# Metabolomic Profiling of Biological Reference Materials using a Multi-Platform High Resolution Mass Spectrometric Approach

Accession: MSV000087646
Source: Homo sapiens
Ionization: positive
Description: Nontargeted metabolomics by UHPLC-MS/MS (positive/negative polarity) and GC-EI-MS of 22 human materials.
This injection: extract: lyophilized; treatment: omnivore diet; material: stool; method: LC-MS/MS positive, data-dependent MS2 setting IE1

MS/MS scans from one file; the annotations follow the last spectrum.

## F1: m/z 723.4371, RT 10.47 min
mz 87.0440, relInt 170, label C4H7O2+ | mz 89.0597, relInt 1000, label C4H9O2+ (piece *CCOCCO) | mz 107.0703, relInt 29 | mz 117.0910, relInt 24 | mz 131.0703, relInt 57, label C6H11O3+ | mz 133.0860, relInt 639, label C6H13O3+ (piece *CCOCCOCCO) | mz 175.0961, relInt 28 | mz 177.1122, relInt 172, label C8H17O4+ (piece *CCOCCOCCOCCO) | mz 399.1517, relInt 20
## F2: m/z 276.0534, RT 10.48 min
mz 86.0602, relInt 52, label C4H8NO+ | mz 142.0500, relInt 69, label C6H8NO3+ | mz 146.0272, relInt 324, label C5H8NO2S+ | mz 174.0221, relInt 598, label C6H8NO3S+ | mz 188.0377, relInt 156, label C7H10NO3S+ | mz 206.0482, relInt 473, label C7H12NO4S+ | mz 216.0324, relInt 205, label C8H10NO4S+ | mz 234.0216, relInt 90 | mz 234.0431, relInt 1000, label C8H12NO5S+ | mz 240.7265, relInt 53
mz 258.1342, relInt 68
## F3: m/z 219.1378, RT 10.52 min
mz 81.0699, relInt 26, label C6H9+ | mz 91.0539, relInt 29, label C7H7+ | mz 93.0696, relInt 27, label C7H9+ | mz 95.0490, relInt 30, label C6H7O+ | mz 105.0697, relInt 35, label C8H9+ | mz 107.0857, relInt 24, label C8H11+ | mz 117.0699, relInt 57, label C9H9+ | mz 119.0852, relInt 33, label C9H11+ | mz 121.0648, relInt 23, label C8H9O+ | mz 131.0854, relInt 67, label C10H11+
mz 135.0805, relInt 121, label C9H11O+ | mz 145.1006, relInt 52, label C11H13+ | mz 147.0806, relInt 23, label C10H11O+ | mz 155.0855, relInt 27, label C12H11+ | mz 157.1010, relInt 34, label C12H13+ | mz 159.0802, relInt 39, label C11H11O+ | mz 159.1169, relInt 190, label C12H15+ | mz 173.0963, relInt 32, label C12H13O+ | mz 173.1325, relInt 135, label C13H17+ | mz 175.0747, relInt 34, label C11H11O2+
mz 175.1117, relInt 34, label C12H15O+ | mz 177.0908, relInt 23, label C11H13O2+ | mz 183.1166, relInt 62, label C14H15+ | mz 191.0693, relInt 25 | mz 191.1431, relInt 55, label C13H19O+ | mz 201.0537, relInt 25 | mz 201.1275, relInt 268, label C14H17O+ | mz 219.1376, relInt 1000, label precursor
## F4: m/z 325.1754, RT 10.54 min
mz 55.0546, relInt 43, label C4H7+ | mz 79.8727, relInt 42 | mz 83.0853, relInt 151, label C6H11+ | mz 124.0755, relInt 159, label C7H10NO+ | mz 125.0787, relInt 111 | mz 126.0911, relInt 320, label C7H12NO+ | mz 141.0411, relInt 51 | mz 164.0706, relInt 894, label C9H10NO2+ | mz 182.0813, relInt 1000, label C9H12NO3+ | mz 195.0614, relInt 57
mz 215.1462, relInt 49 | mz 217.1358, relInt 51 | mz 220.2188, relInt 52 | mz 238.8192, relInt 58 | mz 281.1282, relInt 86 | mz 290.1385, relInt 156, label C16H20NO4+ | mz 308.1485, relInt 165, label C16H22NO5+
## F5: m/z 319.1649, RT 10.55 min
mz 83.0855, relInt 35 | mz 95.0853, relInt 24 | mz 124.0757, relInt 27 | mz 126.0913, relInt 137, label C7H12NO+ | mz 136.0757, relInt 94, label C8H10NO+ | mz 138.0914, relInt 121, label C8H12NO+ | mz 148.0757, relInt 507, label C9H10NO+ | mz 152.0706, relInt 47, label C8H10NO2+ | mz 166.0863, relInt 1000, label C9H12NO2+ | mz 178.0863, relInt 23
mz 194.0812, relInt 316, label C10H12NO3+ | mz 231.1492, relInt 233, label C14H19N2O+ | mz 259.1439, relInt 94, label C15H19N2O2+ | mz 273.1242, relInt 43, label C15H17N2O3+ | mz 273.1594, relInt 374, label C16H21N2O2+ | mz 291.1700, relInt 160, label C16H23N2O3+ | mz 301.1168, relInt 41 | mz 301.1543, relInt 88, label C17H21N2O3+ | mz 319.1647, relInt 116, label precursor
## F6: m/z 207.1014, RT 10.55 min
mz 93.0704, relInt 73, label C7H9+ | mz 105.0699, relInt 163, label C8H9+ | mz 107.0488, relInt 127, label C7H7O+ | mz 119.0499, relInt 64, label C8H7O+ | mz 119.0857, relInt 205, label C9H11+ | mz 123.0803, relInt 79, label C8H11O+ | mz 133.0647, relInt 169, label C9H9O+ | mz 133.1008, relInt 228, label C10H13+ | mz 143.0855, relInt 200, label C11H11+ | mz 145.1018, relInt 77, label C11H13+
mz 147.0802, relInt 115, label C10H11O+ | mz 147.1167, relInt 201 | mz 151.0757, relInt 310, label C9H11O2+ | mz 161.0598, relInt 102, label C10H9O2+ | mz 161.0961, relInt 1000, label C11H13O+ | mz 161.1326, relInt 128 | mz 163.1116, relInt 79, label C11H15O+ | mz 165.0908, relInt 76, label C10H13O2+ | mz 174.0312, relInt 124 | mz 179.0699, relInt 92, label C10H11O3+
mz 179.1069, relInt 135, label C11H15O2+ | mz 189.0909, relInt 221, label C12H13O2+ | mz 189.1280, relInt 113 | mz 192.0413, relInt 426 | mz 192.0563, relInt 77 | mz 207.0988, relInt 806
## F7: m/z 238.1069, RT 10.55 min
mz 57.0338, relInt 49, label C3H5O+ | mz 100.0298, relInt 37 | mz 120.0808, relInt 99, label C8H10N+ | mz 122.0602, relInt 200, label C7H8NO+ | mz 164.0706, relInt 1000, label C9H10NO2+ | mz 178.0862, relInt 121, label C10H12NO2+ | mz 182.0814, relInt 534, label C9H12NO3+ | mz 192.1019, relInt 138, label C11H14NO2+ | mz 220.0969, relInt 53, label C12H14NO3+ | mz 238.1071, relInt 263, label precursor
## F8: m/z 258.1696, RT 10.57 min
mz 55.0547, relInt 29, label C4H7+ | mz 70.0652, relInt 328, label C4H8N+ | mz 86.0965, relInt 39 | mz 92.0779, relInt 21 | mz 97.1011, relInt 44, label C7H13+ | mz 116.0706, relInt 1000, label C5H10NO2+ | mz 125.0962, relInt 32, label C8H13O+ | mz 147.0810, relInt 30 | mz 148.0839, relInt 44 | mz 149.0597, relInt 29
mz 150.0629, relInt 27 | mz 194.1544, relInt 25, label C12H20NO+ | mz 212.1644, relInt 64, label C12H22NO2+ | mz 230.1180, relInt 49 | mz 240.1596, relInt 277, label C13H22NO3+ | mz 258.1688, relInt 308, label precursor
## F9: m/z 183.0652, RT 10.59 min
mz 53.0389, relInt 22, label C4H5+ | mz 92.0785, relInt 20 | mz 95.0491, relInt 362, label C6H7O+ | mz 113.9638, relInt 52 | mz 123.0440, relInt 1000, label C7H7O2+ | mz 131.9745, relInt 24 | mz 137.0793, relInt 81 | mz 140.0468, relInt 182, label C7H8O3+• | mz 155.0702, relInt 432, label C8H11O3+ | mz 159.9691, relInt 22
mz 165.0742, relInt 221 | mz 183.0652, relInt 148, label precursor
## F10: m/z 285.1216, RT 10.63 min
mz 67.0548, relInt 6 | mz 95.0496, relInt 5 | mz 124.0758, relInt 6 | mz 126.0915, relInt 5 | mz 140.1069, relInt 10 | mz 198.0913, relInt 6 | mz 200.1079, relInt 10 | mz 212.1075, relInt 18, label C14H14NO+ | mz 214.1231, relInt 19, label C14H16NO+ | mz 215.0813, relInt 33, label C12H11N2O2+
mz 215.1158, relInt 11 | mz 226.0862, relInt 14, label C14H12NO2+ | mz 227.1176, relInt 9 | mz 228.0889, relInt 17 | mz 229.0974, relInt 30, label C13H13N2O2+ | mz 229.1333, relInt 19, label C14H17N2O+ | mz 230.1042, relInt 6 | mz 239.1172, relInt 11, label C15H15N2O+ | mz 239.1415, relInt 21 | mz 240.1020, relInt 16, label C15H14NO2+
mz 242.1014, relInt 10 | mz 243.1127, relInt 270, label C14H15N2O2+ | mz 257.1284, relInt 252, label C15H17N2O2+ | mz 257.1503, relInt 6 | mz 267.1094, relInt 9 | mz 267.1378, relInt 18 | mz 285.1236, relInt 1000, label precursor
## F11: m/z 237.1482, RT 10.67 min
mz 67.0544, relInt 139, label C5H7+ | mz 71.0493, relInt 95, label C4H7O+ | mz 79.0542, relInt 99, label C6H7+ | mz 81.0699, relInt 178, label C6H9+ | mz 95.0854, relInt 368, label C7H11+ | mz 105.0699, relInt 130, label C8H9+ | mz 109.1015, relInt 141, label C8H13+ | mz 111.0442, relInt 169, label C6H7O2+ | mz 121.1013, relInt 107, label C9H13+ | mz 125.0594, relInt 166, label C7H9O2+
mz 131.0854, relInt 130, label C10H11+ | mz 135.0804, relInt 139, label C9H11O+ | mz 159.1166, relInt 106, label C12H15+ | mz 163.1476, relInt 105, label C12H19+ | mz 167.1435, relInt 310, label C11H19O+ | mz 173.1325, relInt 263, label C13H17+ | mz 177.0548, relInt 130 | mz 177.1272, relInt 138, label C12H17O+ | mz 183.1170, relInt 150, label C14H15+ | mz 191.0698, relInt 361
mz 191.1425, relInt 188, label C13H19O+ | mz 195.0651, relInt 133 | mz 201.1276, relInt 401, label C14H17O+ | mz 209.1525, relInt 128 | mz 219.0637, relInt 142 | mz 219.0819, relInt 144 | mz 219.1378, relInt 578, label C14H19O2+ | mz 237.1471, relInt 1000, label precursor
## F12: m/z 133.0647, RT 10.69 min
mz 55.0183, relInt 14, label C3H3O+ | mz 72.0443, relInt 9 | mz 79.0542, relInt 23, label C6H7+ | mz 87.0996, relInt 12 | mz 88.0215, relInt 25 | mz 91.0541, relInt 49, label C7H7+ | mz 92.0794, relInt 13 | mz 101.9160, relInt 8 | mz 105.0699, relInt 342, label C8H9+ | mz 115.0540, relInt 8
mz 131.0845, relInt 8 | mz 133.0648, relInt 1000, label precursor
## F13: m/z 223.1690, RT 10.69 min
mz 67.0544, relInt 280, label C5H7+ | mz 69.0700, relInt 172, label C5H9+ | mz 81.0699, relInt 392, label C6H9+ | mz 93.0699, relInt 295, label C7H9+ | mz 95.0855, relInt 483, label C7H11+ | mz 107.0854, relInt 363, label C8H11+ | mz 109.1012, relInt 487, label C8H13+ | mz 110.0234, relInt 127 | mz 121.1009, relInt 439, label C9H13+ | mz 123.1168, relInt 120, label C9H15+
mz 131.0855, relInt 217 | mz 135.0807, relInt 212, label C9H11O+ | mz 135.1169, relInt 159, label C10H15+ | mz 149.0962, relInt 281, label C10H13O+ | mz 149.1324, relInt 134, label C11H17+ | mz 153.0919, relInt 148, label C9H13O2+ | mz 161.1324, relInt 138, label C12H17+ | mz 163.0751, relInt 491 | mz 163.1116, relInt 268, label C11H15O+ | mz 163.1479, relInt 584, label C12H19+
mz 177.0906, relInt 198 | mz 177.1636, relInt 135, label C13H21+ | mz 181.1216, relInt 156, label C11H17O2+ | mz 187.1481, relInt 339, label C14H19+ | mz 205.0849, relInt 121 | mz 205.1214, relInt 157 | mz 205.1598, relInt 508 | mz 223.1684, relInt 1000, label precursor
## F14: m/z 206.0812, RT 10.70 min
mz 92.0798, relInt 46 | mz 107.0490, relInt 39 | mz 116.0530, relInt 110 | mz 118.0652, relInt 203, label C8H8N+ (piece *c1c[nH]c2ccccc12) | mz 130.0650, relInt 234, label C9H8N+ indolylmethyl (quinolinium) | mz 131.0725, relInt 22 | mz 132.0811, relInt 54, label C9H10N+ (piece *Cc1c[nH]c2ccccc12) | mz 138.0579, relInt 17 | mz 144.0810, relInt 64, label C10H10N+ | mz 146.0600, relInt 204, label C9H8NO+
mz 160.0756, relInt 618, label C10H10NO+ | mz 160.1117, relInt 38 | mz 170.0603, relInt 114, label C11H8NO+ | mz 188.0707, relInt 694, label C11H10NO2+ | mz 206.0812, relInt 1000, label precursor
## F15: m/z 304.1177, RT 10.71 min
mz 244.1163, relInt 44 | mz 258.1119, relInt 1000, label C15H16NO3+ | mz 281.0331, relInt 35 | mz 286.1300, relInt 253 | mz 304.1158, relInt 302, label precursor
## F16: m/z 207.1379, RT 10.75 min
mz 95.0855, relInt 87, label C7H11+ | mz 105.0697, relInt 128, label C8H9+ | mz 107.0856, relInt 165, label C8H11+ | mz 119.0853, relInt 197, label C9H11+ | mz 121.1011, relInt 118, label C9H13+ | mz 123.0804, relInt 115, label C8H11O+ | mz 133.1015, relInt 71, label C10H13+ | mz 135.0801, relInt 90, label C9H11O+ | mz 145.0648, relInt 73, label C10H9O+ | mz 147.0802, relInt 115, label C10H11O+
mz 147.1168, relInt 394, label C11H15+ | mz 151.0754, relInt 126, label C9H11O2+ | mz 161.0602, relInt 222 | mz 161.0958, relInt 176, label C11H13O+ | mz 161.1326, relInt 331, label C12H17+ | mz 163.0748, relInt 83, label C10H11O2+ | mz 163.1116, relInt 52, label C11H15O+ | mz 165.0543, relInt 79 | mz 165.0909, relInt 59, label C10H13O2+ | mz 171.1174, relInt 61, label C13H15+
mz 175.0835, relInt 115 | mz 179.0706, relInt 83 | mz 179.1423, relInt 183, label C12H19O+ | mz 184.0899, relInt 106 | mz 189.0542, relInt 73 | mz 189.0903, relInt 57 | mz 189.1273, relInt 452, label C13H17O+ | mz 207.1376, relInt 1000, label precursor
## F17: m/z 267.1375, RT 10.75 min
mz 81.0699, relInt 56, label C6H9+ | mz 95.0853, relInt 63, label C7H11+ | mz 105.0702, relInt 51, label C8H9+ | mz 107.0490, relInt 322, label C7H7O+ | mz 107.0855, relInt 84, label C8H11+ | mz 119.0852, relInt 56, label C9H11+ | mz 121.0648, relInt 324, label C8H9O+ | mz 133.0650, relInt 341, label C9H9O+ | mz 135.0805, relInt 170, label C9H11O+ | mz 145.0648, relInt 75, label C10H9O+
mz 145.1010, relInt 57, label C11H13+ | mz 147.0804, relInt 541, label C10H11O+ | mz 161.1319, relInt 57 | mz 173.0962, relInt 1000, label C12H13O+ | mz 188.1677, relInt 47 | mz 189.1276, relInt 56 | mz 191.1062, relInt 208, label C12H15O2+ | mz 203.1430, relInt 68 | mz 207.1375, relInt 85 | mz 209.1164, relInt 127
mz 221.0969, relInt 109, label C16H13O+ | mz 221.1536, relInt 64 | mz 225.0912, relInt 128, label C15H13O2+ | mz 231.1373, relInt 78 | mz 239.1065, relInt 134, label C16H15O2+ | mz 249.0899, relInt 241 | mz 249.1484, relInt 108 | mz 267.1357, relInt 65, label precursor
## F18: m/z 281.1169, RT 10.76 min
mz 107.0490, relInt 262, label C7H7O+ | mz 133.0648, relInt 126, label C9H9O+ | mz 145.0647, relInt 46, label C10H9O+ | mz 159.0804, relInt 12, label C11H11O+ | mz 161.0596, relInt 71, label C10H9O2+ | mz 175.0751, relInt 11, label C11H11O2+ | mz 187.0753, relInt 182, label C12H11O2+ | mz 235.1114, relInt 15, label C17H15O+ | mz 239.1063, relInt 55, label C16H15O2+ | mz 245.0963, relInt 6
mz 253.1217, relInt 11, label C17H17O2+ | mz 263.1064, relInt 212, label C18H15O2+ | mz 279.1021, relInt 7 | mz 281.1169, relInt 1000, label precursor
## F19: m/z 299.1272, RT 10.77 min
mz 107.0491, relInt 224, label C7H7O+ (piece *Cc1cccc(O)c1) | mz 133.0648, relInt 125, label C9H9O+ | mz 145.0646, relInt 49, label C10H9O+ | mz 161.0595, relInt 60, label C10H9O2+ | mz 179.0701, relInt 39, label C10H11O3+ | mz 187.0754, relInt 173, label C12H11O2+ | mz 205.0859, relInt 65, label C12H13O3+ | mz 235.1117, relInt 32, label C17H15O+ | mz 239.1059, relInt 56, label C16H15O2+ | mz 263.1064, relInt 604, label C18H15O2+
mz 281.1169, relInt 1000, label C18H17O3+ | mz 299.1280, relInt 59, label precursor
## F20: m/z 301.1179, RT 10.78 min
mz 227.0823, relInt 25 | mz 227.1177, relInt 51, label C14H15N2O+ | mz 241.0971, relInt 75, label C14H13N2O2+ | mz 255.1126, relInt 1000, label C15H15N2O2+ | mz 257.1285, relInt 32 | mz 266.0806, relInt 20 | mz 273.1230, relInt 21 | mz 283.1064, relInt 154 | mz 301.1178, relInt 209, label precursor

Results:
F1 (723.4371): [M+H]+ of C32H66O17: HO-PEG16-OH, OCCOCCOCCOCCOCCOCCOCCOCCOCCOCCOCCOCCOCCOCCOCCOCCO. Class: Organooxygen compounds. Estimated probability 0.95.
Structure candidates for C32H66O17 [M+H]+, most likely first: 0.95 HO-PEG16-OH, OCCOCCOCCOCCOCCOCCOCCOCCOCCOCCOCCOCCOCCOCCOCCOCCO; 0.05 other
F2 (276.0534): Ion formula probably C10H14NO6S+.
F3 (219.1378): Ion formula C14H19O2+; adduct and structure open. Estimated probability 1.00.
F4 (325.1754): Ion formula C16H25N2O5+; adduct and structure open. Estimated probability 0.96.
F5 (319.1649): Ion formula C17H23N2O4+; adduct and structure open.
F6 (207.1014): Ion formula C12H15O3+; adduct and structure open.
F7 (238.1069): Likely formula C12H15NO4 ([M+H]+, ion C12H16NO4+).
Structure candidates for C12H15NO4 [M+H]+, most likely first: 0.11 CCC(=O)Nc1cc(CCC(=O)O)ccc1O (in silico); 0.89 other
F8 (258.1696): Level 3: related to the [M+H]+ ion of 3-hydroxynonanoyl proline, CCCCCCC(O)CC(=O)N1CCCC1C(=O)O, with -CH2 (-14.0157 Da). Ion C13H24NO4+, neutral C13H23NO4. Suggests one CH2 fewer (demethylated form or lower homolog). The scaffold is a hypothesis.
F9 (183.0652): C9H10O4, seen as [M+H]+. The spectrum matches Syringaldehyde, COc1cc(C=O)cc(OC)c1O (MSI level 2). Compound class: Phenols.
F10 (285.1216): Ion formula C16H17N2O3+; adduct and structure open. Estimated probability 0.99.
Structure candidates for C16H16N2O3 [M+H]+, most likely first: 0.06 CCCc1cc(=O)[nH]c2c1C(=O)C1=C(NC=CC1C)C2=O; 0.04 CCC1=C(C)C(=O)n2c1cc1c(C)c(C=O)c(C)n1c2=O; 0.90 other
F11 (237.1482): Ion formula C14H21O3+; adduct and structure open. Estimated probability 0.99.
F12 (133.0647): Ion formula C9H9O+; adduct and structure open. Estimated probability 1.00.
F13 (223.1690): Ion formula C14H23O2+; adduct and structure open. Estimated probability 1.00.
F14 (206.0812): [M+H]+, C11H11NO3, O=C(O)C(O)Cc1c[nH]c2ccccc12, Indolelactic acid [level 2] A positional isomer or stereoisomer could give the same spectrum. (Indoles and derivatives)
F15 (304.1177): Ion formula C16H18NO5+; adduct and structure open.
F16 (207.1379): Ion formula C13H19O2+; adduct and structure open. Estimated probability 1.00.
F17 (267.1375): Ion formula C18H19O2+; adduct and structure open. Estimated probability 1.00.
Structure candidates, most likely first: 0.30 Dienestrol, CC=C(C(=CC)c1ccc(O)cc1)c1ccc(O)cc1 as [M+H]+; 0.09 conocarpan, CC=Cc1ccc2c(c1)C(C)C(c1ccc(O)cc1)O2 as [M+H]+; 0.04 CC(O)Cc1ccc2c(c1)C(C)C(c1ccc(O)cc1)O2 as [M+H-H2O]+; 0.57 other
F18 (281.1169): Ion formula C18H17O3+; adduct and structure open. Estimated probability 1.00.
F19 (299.1272): [M+H]+ of Enterolactone (C18H18O4); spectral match. O=C1OCC(Cc2cccc(O)c2)C1Cc1cccc(O)c1 Stereochemistry is not determined. Class: Lignans, neolignans and related compounds / Furanoid lignans.
F20 (301.1179): Likely formula C16H16N2O4 ([M+H]+, ion C16H17N2O4+). Estimated probability 0.86.
Structure candidates for C16H16N2O4 [M+H]+, most likely first: 0.05 C=CC1=C(C)C(=CC2=C(C)C(=CCC(=O)O)C(=O)N2)NC1=O (in silico); 0.05 C=CC1=C(C)C(=O)NC1=CC1=C(C)C(=CCC(=O)O)C(=O)N1 (in silico); 0.90 other
